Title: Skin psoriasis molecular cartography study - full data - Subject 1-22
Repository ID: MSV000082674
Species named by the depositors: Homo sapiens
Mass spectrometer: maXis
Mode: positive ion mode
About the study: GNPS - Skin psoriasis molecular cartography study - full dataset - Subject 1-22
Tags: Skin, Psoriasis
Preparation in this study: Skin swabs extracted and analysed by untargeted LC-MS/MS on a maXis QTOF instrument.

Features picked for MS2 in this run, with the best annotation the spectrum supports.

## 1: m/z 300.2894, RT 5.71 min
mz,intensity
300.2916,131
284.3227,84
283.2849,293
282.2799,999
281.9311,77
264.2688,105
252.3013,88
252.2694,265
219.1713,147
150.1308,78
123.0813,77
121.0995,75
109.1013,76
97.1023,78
Ion formula C18H38NO2+; adduct and structure open. Confidence 1.00.
Assigned peaks: 97.1023 C7H13+; 109.1013 C8H13+; 123.0813 C8H11O+; 252.2694 C17H34N+ (loss of CH4O2); 264.2688 C18H34N+ (loss of 2 H2O); 282.2799 C18H36NO+ (loss of H2O); 300.2916 C18H38NO2+ (precursor)

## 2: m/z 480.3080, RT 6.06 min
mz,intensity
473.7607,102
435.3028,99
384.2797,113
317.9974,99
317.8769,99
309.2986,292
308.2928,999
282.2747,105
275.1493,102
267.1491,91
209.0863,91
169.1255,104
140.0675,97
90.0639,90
Ion formula C23H47NO7P+; adduct and structure open. Likely class: Glycerophospholipids. Confidence 0.92.
Possible structures for C23H46NO7P [M+H]+ (probability): GP-NAE 18:1, CCCCCCCCC=CCCCCCCCC(=O)NCCOP(=O)(O)OCC(O)CO (39%); something else (61%)
Assigned peaks: 308.2928 C20H38NO+

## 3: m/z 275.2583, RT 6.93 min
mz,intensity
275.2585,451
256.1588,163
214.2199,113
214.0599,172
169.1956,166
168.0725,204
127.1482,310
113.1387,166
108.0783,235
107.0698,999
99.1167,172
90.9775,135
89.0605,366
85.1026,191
C16H35O3+; most likely C16H34O3 as [M+H]+. No structure assigned. Likely class: Organooxygen compounds. Confidence 0.91.
Possible structures for C16H34O3 [M+H]+ (probability): 2-(2-dodecoxyethoxy)ethanol, CCCCCCCCCCCCOCCOCCO (46%); something else (54%)
Assigned peaks: 99.1167 C7H15+; 107.0698 C4H11O3+; 127.1482 C9H19+; 169.1956 C12H25+; 275.2585 C16H35O3+ (precursor)

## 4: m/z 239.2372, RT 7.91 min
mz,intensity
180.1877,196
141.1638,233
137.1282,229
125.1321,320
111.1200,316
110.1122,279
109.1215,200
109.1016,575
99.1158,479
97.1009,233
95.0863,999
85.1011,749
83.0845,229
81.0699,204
Ion formula C16H31O+; adduct and structure open. Likely class: Fatty Acyls. Confidence 1.00.
Assigned peaks: 81.0699 C6H9+; 83.0845 C6H11+; 85.1011 C6H13+; 95.0863 C7H11+; 97.1009 C7H13+; 99.1158 C7H15+; 109.1016 C8H13+; 125.1321 C9H17+; 141.1638 C10H21+ (loss of C6H10O)

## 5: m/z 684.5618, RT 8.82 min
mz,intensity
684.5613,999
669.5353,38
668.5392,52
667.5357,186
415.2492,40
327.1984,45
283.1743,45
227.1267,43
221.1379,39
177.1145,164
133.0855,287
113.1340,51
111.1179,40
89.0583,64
Ion formula C36H78NO10+; adduct and structure open. Confidence 0.98.
Assigned peaks: 111.1179 C8H15+; 227.1267 C12H19O4+; 283.1743 C12H27O7+; 667.5357 C36H75O10+ (loss of NH3); 684.5613 C36H78NO10+ (precursor)
